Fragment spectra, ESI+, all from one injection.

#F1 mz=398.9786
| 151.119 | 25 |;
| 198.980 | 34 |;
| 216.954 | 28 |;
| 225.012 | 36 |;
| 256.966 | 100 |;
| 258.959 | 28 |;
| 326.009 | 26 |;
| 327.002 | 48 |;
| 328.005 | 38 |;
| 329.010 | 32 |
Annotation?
No annotation. tR 113 s.

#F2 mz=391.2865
| 145.102 | 78 | "C11H13+";
| 149.137 | 26 |;
| 183.119 | 23 |;
| 213.165 | 29 | "C16H21+";
| 215.179 | 23 | "C16H23+";
| 309.258 | 100 | "C23H33+";
| 310.262 | 33 |;
| 355.267 | 44 |;
| 374.272 | 31 |;
| 376.296 | 36 |
Annotation?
Composition C24H39O4+; not identified further. Likely class: Steroids and steroid derivatives. tR 221 s.
Structure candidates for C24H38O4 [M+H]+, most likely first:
12-Ketolithocholic acid, CC(CCC(=O)O)C1CCC2C3CCC4CC(O)CCC4(C)C3CC(=O)C12C (0.26)
Apocholic acid, CC(CCC(=O)O)C1CCC2=C3CCC4CC(O)CCC4(C)C3CC(O)C21C (0.04)
other (0.70)

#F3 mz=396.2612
| 89.059 | 9 | "C4H9O2+";
| 107.071 | 8 | "C4H11O3+";
| 111.044 | 22 | "C6H7O2+";
| 155.071 | 100 | "C8H11O3+";
| 156.075 | 14 |;
| 163.134 | 11 | "C8H19O3+";
| 173.081 | 55 | "C8H13O4+";
| 199.097 | 10 | "C10H15O4+";
| 217.109 | 47 | "C10H17O5+";
| 261.136 | 16 |
Annotation?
Ion C18H38NO8+, likely [M+NH4]+ of C18H34O8; structure open. tR 196 s.
Structure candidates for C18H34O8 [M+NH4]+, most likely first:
CCCCOCCOCCOC(=O)CCCCC(=O)OCCOCCO (in silico) (0.19)
other (0.81)

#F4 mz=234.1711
| 72.044 | 33 | "C3H6NO+";
| 73.046 | 3 |;
| 113.950 | 2 |;
| 116.071 | 100 | "C5H10NO2+";
| 117.075 | 9 |;
| 118.075 | 2 |;
| 145.008 | 3 |
Annotation?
Ion C11H24NO4+, likely [M+H]+ of C11H23NO4; structure open. tR 170 s.
Structure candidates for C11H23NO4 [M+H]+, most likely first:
CCCCOCCOCCOC(=O)N(C)C (in silico) (0.17)
other (0.83)

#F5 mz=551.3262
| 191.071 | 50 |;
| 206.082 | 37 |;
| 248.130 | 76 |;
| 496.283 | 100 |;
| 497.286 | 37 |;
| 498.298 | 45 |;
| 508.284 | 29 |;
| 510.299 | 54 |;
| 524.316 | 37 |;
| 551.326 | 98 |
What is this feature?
Not annotated. tR 214 s.

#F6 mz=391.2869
| 105.070 | 32 | "C8H9+";
| 145.102 | 97 | "C11H13+";
| 149.133 | 49 | "C11H17+";
| 199.150 | 40 |;
| 201.165 | 36 | "C15H21+";
| 215.182 | 42 |;
| 309.260 | 100 | "C23H33+";
| 337.254 | 60 | "C24H33O+";
| 353.201 | 61 |;
| 355.266 | 95 | "C24H35O2+"
What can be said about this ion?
[M+H]+ of C24H38O4. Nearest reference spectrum 12-Ketolithocholic acid, CC(CCC(=O)O)C1CCC2C3CCC4CC(O)CCC4(C)C3CC(=O)C12C; the fit is partial, so an isomer is as likely. Class: Steroids and steroid derivatives. tR 101 s.

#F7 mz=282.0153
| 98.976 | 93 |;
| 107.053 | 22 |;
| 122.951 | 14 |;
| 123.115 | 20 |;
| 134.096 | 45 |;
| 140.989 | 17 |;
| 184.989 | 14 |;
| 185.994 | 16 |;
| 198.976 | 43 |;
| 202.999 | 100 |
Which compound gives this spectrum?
No confident match or formula. tR 157 s.

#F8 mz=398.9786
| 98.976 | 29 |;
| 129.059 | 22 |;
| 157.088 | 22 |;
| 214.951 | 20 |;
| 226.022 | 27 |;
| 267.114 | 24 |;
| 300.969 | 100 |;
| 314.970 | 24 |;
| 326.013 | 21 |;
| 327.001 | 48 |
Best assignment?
No annotation. tR 126 s.

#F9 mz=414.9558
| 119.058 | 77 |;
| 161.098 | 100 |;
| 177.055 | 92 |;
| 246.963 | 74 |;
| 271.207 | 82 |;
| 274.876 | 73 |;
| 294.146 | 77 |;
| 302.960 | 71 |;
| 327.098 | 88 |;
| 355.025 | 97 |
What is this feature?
No confident match or formula. tR 161 s.

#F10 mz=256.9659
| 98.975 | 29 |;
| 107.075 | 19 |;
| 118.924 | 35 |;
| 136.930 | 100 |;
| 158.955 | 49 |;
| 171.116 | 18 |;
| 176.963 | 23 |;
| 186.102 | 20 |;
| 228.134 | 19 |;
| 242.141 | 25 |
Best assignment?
No confident match or formula. tR 130 s.

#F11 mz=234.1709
| 72.044 | 35 | "C3H6NO+";
| 116.071 | 100 | "C5H10NO2+";
| 117.074 | 4 |;
| 145.008 | 4 |
Identity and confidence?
Ion C11H24NO4+, likely [M+H]+ of C11H23NO4; structure open. tR 173 s.
Structure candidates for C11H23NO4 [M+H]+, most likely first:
CCCCOCCOCCOC(=O)N(C)C (in silico) (0.17)
other (0.83)

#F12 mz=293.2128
| 91.054 | 8 | "C7H7+";
| 105.071 | 8 | "C8H9+";
| 109.065 | 6 | "C7H9O+";
| 121.065 | 11 | "C8H9O+";
| 147.116 | 7 | "C11H15+";
| 149.018 | 8 |;
| 151.113 | 5 | "C10H15O+";
| 165.129 | 9 |;
| 167.144 | 6 | "C11H19O+";
| 293.213 | 100 | "precursor"
Annotation?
Composition C18H29O3+; not identified further. tR 231 s.

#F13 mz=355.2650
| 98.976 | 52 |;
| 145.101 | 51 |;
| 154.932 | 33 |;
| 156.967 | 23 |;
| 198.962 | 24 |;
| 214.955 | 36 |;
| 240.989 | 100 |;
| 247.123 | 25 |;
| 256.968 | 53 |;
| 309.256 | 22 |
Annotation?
Not annotated. tR 118 s.

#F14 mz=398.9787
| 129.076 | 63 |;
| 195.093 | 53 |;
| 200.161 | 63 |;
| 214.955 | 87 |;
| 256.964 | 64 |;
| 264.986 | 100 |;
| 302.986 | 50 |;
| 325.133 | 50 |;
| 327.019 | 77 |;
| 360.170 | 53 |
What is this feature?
Not annotated. tR 134 s.

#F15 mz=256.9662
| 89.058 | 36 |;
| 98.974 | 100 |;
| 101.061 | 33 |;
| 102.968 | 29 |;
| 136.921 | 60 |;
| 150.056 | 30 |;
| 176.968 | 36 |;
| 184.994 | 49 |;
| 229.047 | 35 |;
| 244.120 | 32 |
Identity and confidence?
No annotation. tR 149 s.

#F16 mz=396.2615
| 89.060 | 9 | "C4H9O2+";
| 111.044 | 20 | "C6H7O2+";
| 155.071 | 100 | "C8H11O3+";
| 156.074 | 9 |;
| 163.133 | 12 | "C8H19O3+";
| 173.081 | 47 | "C8H13O4+";
| 199.097 | 8 | "C10H15O4+";
| 217.108 | 52 | "C10H17O5+";
| 218.112 | 9 |;
| 261.135 | 14 |
What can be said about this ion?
Ion C18H38NO8+, likely [M+NH4]+ of C18H34O8; structure open. tR 199 s.
Structure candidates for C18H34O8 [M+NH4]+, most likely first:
CCCCOCCOCCOC(=O)CCCCC(=O)OCCOCCO (in silico) (0.19)
other (0.81)

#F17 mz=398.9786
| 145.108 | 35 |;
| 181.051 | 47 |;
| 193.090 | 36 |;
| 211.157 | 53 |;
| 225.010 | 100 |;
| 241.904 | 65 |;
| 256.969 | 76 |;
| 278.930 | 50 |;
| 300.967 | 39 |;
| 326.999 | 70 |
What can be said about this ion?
No annotation. tR 150 s.

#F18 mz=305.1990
| 83.049 | 29 | "C5H7O+";
| 97.066 | 9 | "C6H9O+";
| 111.044 | 58 | "C6H7O2+";
| 112.048 | 5 |;
| 113.060 | 6 | "C6H9O2+";
| 115.076 | 24 | "C6H11O2+";
| 127.076 | 11 | "C7H11O2+";
| 155.071 | 100 | "C8H11O3+";
| 156.074 | 6 |;
| 187.096 | 31 | "C9H15O4+"
Identity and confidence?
Ion C15H29O6+, likely [M+H]+ of C15H28O6; structure open. tR 237 s.

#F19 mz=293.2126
| 79.054 | 5 | "C6H7+";
| 91.054 | 6 | "C7H7+";
| 93.070 | 9 | "C7H9+";
| 105.069 | 8 | "C8H9+";
| 121.065 | 7 | "C8H9O+";
| 137.060 | 6 | "C8H9O2+";
| 151.112 | 7 | "C10H15O+";
| 163.113 | 7 | "C11H15O+";
| 165.128 | 5 | "C11H17O+";
| 293.212 | 100 | "precursor"
Which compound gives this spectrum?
Composition C18H29O3+; not identified further. tR 222 s.

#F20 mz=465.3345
| 107.086 | 45 | "C8H11+";
| 147.119 | 64 |;
| 216.139 | 60 | "C14H18NO+";
| 239.180 | 49 | "C18H23+";
| 240.984 | 59 |;
| 243.175 | 45 | "C17H23O+";
| 291.125 | 50 |;
| 308.259 | 100 | "C19H34NO2+";
| 395.294 | 69 | "C22H39N2O4+";
| 447.342 | 48 |
What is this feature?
Composition C26H45N2O5+; not identified further. This ion alone may not settle the call. tR 223 s.

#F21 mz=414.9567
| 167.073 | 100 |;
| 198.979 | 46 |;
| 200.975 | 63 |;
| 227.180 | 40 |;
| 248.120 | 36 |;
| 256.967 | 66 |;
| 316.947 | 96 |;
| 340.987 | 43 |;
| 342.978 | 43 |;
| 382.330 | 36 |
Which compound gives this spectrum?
Unknown. tR 123 s.

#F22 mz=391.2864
| 117.071 | 14 | "C9H9+";
| 131.087 | 16 | "C10H11+";
| 145.102 | 100 | "C11H13+";
| 147.118 | 24 | "C11H15+";
| 149.134 | 22 |;
| 199.150 | 15 | "C15H19+";
| 201.165 | 16 | "C15H21+";
| 213.167 | 26 |;
| 215.183 | 23 |;
| 309.258 | 84 | "C23H33+"
Best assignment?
Composition C24H39O4+; not identified further. Likely class: Steroids and steroid derivatives. tR 158 s.
Structure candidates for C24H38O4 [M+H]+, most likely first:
12-Ketolithocholic acid, CC(CCC(=O)O)C1CCC2C3CCC4CC(O)CCC4(C)C3CC(=O)C12C (0.10)
Apocholic acid, CC(CCC(=O)O)C1CCC2=C3CCC4CC(O)CCC4(C)C3CC(O)C21C (0.06)
12alpha-hydroxy-3-oxo-5beta-cholan-24-oate, CC(CCC(=O)O)C1CCC2C3CCC4CC(=O)CCC4(C)C3CC(O)C12C (0.03)
other (0.81)

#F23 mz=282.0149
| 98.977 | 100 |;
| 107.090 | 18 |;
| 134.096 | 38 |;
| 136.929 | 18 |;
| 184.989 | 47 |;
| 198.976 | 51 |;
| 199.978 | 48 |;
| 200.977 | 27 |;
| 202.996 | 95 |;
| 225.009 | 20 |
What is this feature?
Unknown. tR 115 s.

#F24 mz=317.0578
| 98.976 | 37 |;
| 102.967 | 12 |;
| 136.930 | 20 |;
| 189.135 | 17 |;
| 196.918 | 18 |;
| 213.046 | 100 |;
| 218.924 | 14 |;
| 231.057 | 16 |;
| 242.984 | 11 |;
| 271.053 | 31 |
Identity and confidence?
Not annotated. tR 142 s.

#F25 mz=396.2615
| 89.060 | 10 | "C4H9O2+";
| 111.045 | 23 | "C6H7O2+";
| 155.070 | 100 | "C8H11O3+";
| 156.075 | 11 |;
| 163.133 | 18 | "C8H19O3+";
| 173.082 | 61 | "C8H13O4+";
| 199.096 | 6 |;
| 217.109 | 51 | "C13H15NO2+•";
| 218.112 | 7 |;
| 261.134 | 11 |
Best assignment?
Composition C18H38NO8+; not identified further. tR 202 s.

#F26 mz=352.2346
| 83.049 | 7 | "C5H7O+";
| 111.044 | 16 | "C6H7O2+";
| 127.075 | 4 | "C7H11O2+";
| 155.070 | 100 | "C8H11O3+";
| 156.075 | 11 |;
| 163.134 | 4 |;
| 173.082 | 48 | "C8H13O4+";
| 174.086 | 5 |;
| 217.109 | 14 |;
| 261.134 | 6 |
Which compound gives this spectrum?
Ion C16H34NO7+, likely [M+NH4]+ of C16H30O7; structure open. tR 180 s.
Structure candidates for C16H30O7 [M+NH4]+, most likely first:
6-[2-[2-(2-butoxyethoxy)ethoxy]ethoxy]-6-oxohexanoic acid, CCCCOCCOCCOCCOC(=O)CCCCC(=O)O (0.25)
CCCCOCCOCCOC(=O)CCCCC(=O)OCCO (in silico) (0.14)
other (0.61)

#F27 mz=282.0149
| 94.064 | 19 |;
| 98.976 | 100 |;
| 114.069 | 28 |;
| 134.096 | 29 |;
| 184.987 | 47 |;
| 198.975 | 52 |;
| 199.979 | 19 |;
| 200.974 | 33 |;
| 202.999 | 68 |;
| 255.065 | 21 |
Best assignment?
Unknown. tR 154 s.

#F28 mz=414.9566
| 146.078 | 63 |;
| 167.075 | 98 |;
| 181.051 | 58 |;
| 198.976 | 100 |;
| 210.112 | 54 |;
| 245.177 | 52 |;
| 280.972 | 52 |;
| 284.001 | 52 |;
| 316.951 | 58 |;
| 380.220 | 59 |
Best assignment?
No annotation. tR 121 s.

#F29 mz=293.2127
| 91.054 | 5 | "C7H7+";
| 95.049 | 7 | "C6H7O+";
| 107.050 | 5 | "C7H7O+";
| 121.065 | 8 | "C8H9O+";
| 135.081 | 3 | "C9H11O+";
| 151.115 | 4 |;
| 164.119 | 3 |;
| 165.128 | 3 | "C11H17O+";
| 214.954 | 3 |;
| 293.212 | 100 | "precursor"
What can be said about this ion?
Composition C18H29O3+; not identified further. tR 238 s.

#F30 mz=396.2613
| 89.060 | 9 | "C4H9O2+";
| 107.071 | 7 | "C4H11O3+";
| 111.044 | 17 | "C6H7O2+";
| 155.071 | 100 | "C8H11O3+";
| 163.133 | 7 | "C8H19O3+";
| 173.081 | 47 | "C8H13O4+";
| 199.095 | 8 |;
| 217.109 | 44 | "C10H17O5+";
| 218.112 | 6 |;
| 261.135 | 16 |
Identity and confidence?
Ion C18H38NO8+, likely [M+NH4]+ of C18H34O8; structure open. tR 201 s.
Structure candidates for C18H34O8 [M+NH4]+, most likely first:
CCCCOCCOCCOC(=O)CCCCC(=O)OCCOCCO (in silico) (0.19)
other (0.81)

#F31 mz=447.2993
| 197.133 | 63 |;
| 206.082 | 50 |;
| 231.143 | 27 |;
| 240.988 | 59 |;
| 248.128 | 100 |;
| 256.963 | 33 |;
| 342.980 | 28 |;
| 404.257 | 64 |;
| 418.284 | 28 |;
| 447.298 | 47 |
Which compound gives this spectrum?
Not annotated. tR 134 s.

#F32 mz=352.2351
| 83.049 | 5 | "C5H7O+";
| 111.044 | 16 | "C6H7O2+";
| 127.076 | 8 | "C7H11O2+";
| 155.071 | 100 | "C8H11O3+";
| 156.073 | 7 |;
| 173.081 | 48 | "C8H13O4+";
| 174.087 | 5 |;
| 217.108 | 19 |;
| 261.134 | 6 |;
| 317.197 | 6 | "C16H29O6+"
What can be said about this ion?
Ion C16H34NO7+, likely [M+NH4]+ of C16H30O7; structure open. tR 184 s.
Structure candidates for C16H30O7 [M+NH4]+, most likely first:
6-[2-[2-(2-butoxyethoxy)ethoxy]ethoxy]-6-oxohexanoic acid, CCCCOCCOCCOCCOC(=O)CCCCC(=O)O (0.25)
CCCCOCCOCCOC(=O)CCCCC(=O)OCCO (in silico) (0.14)
other (0.61)

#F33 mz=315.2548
| 79.054 | 52 | "C6H7+";
| 81.070 | 76 | "C6H9+";
| 91.054 | 65 | "C7H7+";
| 93.070 | 64 | "C7H9+";
| 95.085 | 100 | "C7H11+";
| 105.070 | 49 | "C8H9+";
| 109.102 | 60 | "C8H13+";
| 121.102 | 68 | "C9H13+";
| 135.117 | 50 | "C10H15+";
| 261.223 | 65 | "C18H29O+"
What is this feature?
Ion C18H35O4+, likely [M+H]+ of C18H34O4; structure open. tR 101 s.

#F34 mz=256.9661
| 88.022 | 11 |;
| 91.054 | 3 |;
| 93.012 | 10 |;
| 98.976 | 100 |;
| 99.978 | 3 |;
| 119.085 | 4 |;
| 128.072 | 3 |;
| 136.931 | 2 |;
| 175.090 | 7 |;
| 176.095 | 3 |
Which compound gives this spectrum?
No confident match or formula. tR 220 s.

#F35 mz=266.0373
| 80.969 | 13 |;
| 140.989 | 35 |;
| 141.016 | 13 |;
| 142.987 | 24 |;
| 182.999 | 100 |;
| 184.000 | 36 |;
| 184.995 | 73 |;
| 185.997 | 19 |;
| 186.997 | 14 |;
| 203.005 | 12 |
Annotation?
Unknown. tR 116 s.

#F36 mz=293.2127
| 79.054 | 4 | "C6H7+";
| 81.070 | 4 | "C6H9+";
| 91.054 | 6 | "C7H7+";
| 95.049 | 4 | "C6H7O+";
| 107.049 | 6 | "C7H7O+";
| 121.065 | 6 | "C8H9O+";
| 151.113 | 5 | "C10H15O+";
| 165.128 | 10 | "C11H17O+";
| 177.049 | 4 |;
| 293.213 | 100 | "precursor"
Best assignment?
Composition C18H29O3+; not identified further. tR 233 s.

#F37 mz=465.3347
| 133.102 | 19 | "C10H13+";
| 135.117 | 18 | "C10H15+";
| 155.070 | 58 |;
| 173.083 | 100 | "C11H11NO+•";
| 177.054 | 18 |;
| 199.097 | 19 | "C10H15O4+";
| 217.107 | 59 | "C10H17O5+";
| 253.193 | 24 | "C14H25N2O2+";
| 305.212 | 29 | "C19H29O3+";
| 317.197 | 18 |
Identity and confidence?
Composition C26H45N2O5+; not identified further. This ion alone may not settle the call. tR 230 s.

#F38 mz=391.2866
| 107.087 | 21 | "C8H11+";
| 145.101 | 86 | "C11H13+";
| 146.105 | 19 |;
| 150.137 | 36 |;
| 175.148 | 19 | "C13H19+";
| 199.150 | 22 | "C15H19+";
| 309.259 | 100 | "C23H33+";
| 310.260 | 32 |;
| 319.241 | 18 | "C24H31+";
| 355.265 | 33 | "C24H35O2+"
Which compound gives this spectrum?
Composition C24H39O4+; not identified further. Likely class: Steroids and steroid derivatives. tR 163 s.
Structure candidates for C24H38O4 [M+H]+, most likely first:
12-Ketolithocholic acid, CC(CCC(=O)O)C1CCC2C3CCC4CC(O)CCC4(C)C3CC(=O)C12C (0.26)
3a,7k-chenodeoxy-cholic-acid, CC(CCC(=O)O)C1CCC2C3C(=O)CC4CC(O)CCC4(C)C3CCC12C (0.05)
3beta-Hydroxy-11-oxo-5beta-cholan-24-oic Acid, CC(CCC(=O)O)C1CCC2C3CCC4CC(O)CCC4(C)C3C(=O)CC12C (0.05)
CC(CCC(=O)O)C1CCC2C3CC(=O)C4CC(O)CCC4(C)C3CCC12C (0.03)
other (0.61)

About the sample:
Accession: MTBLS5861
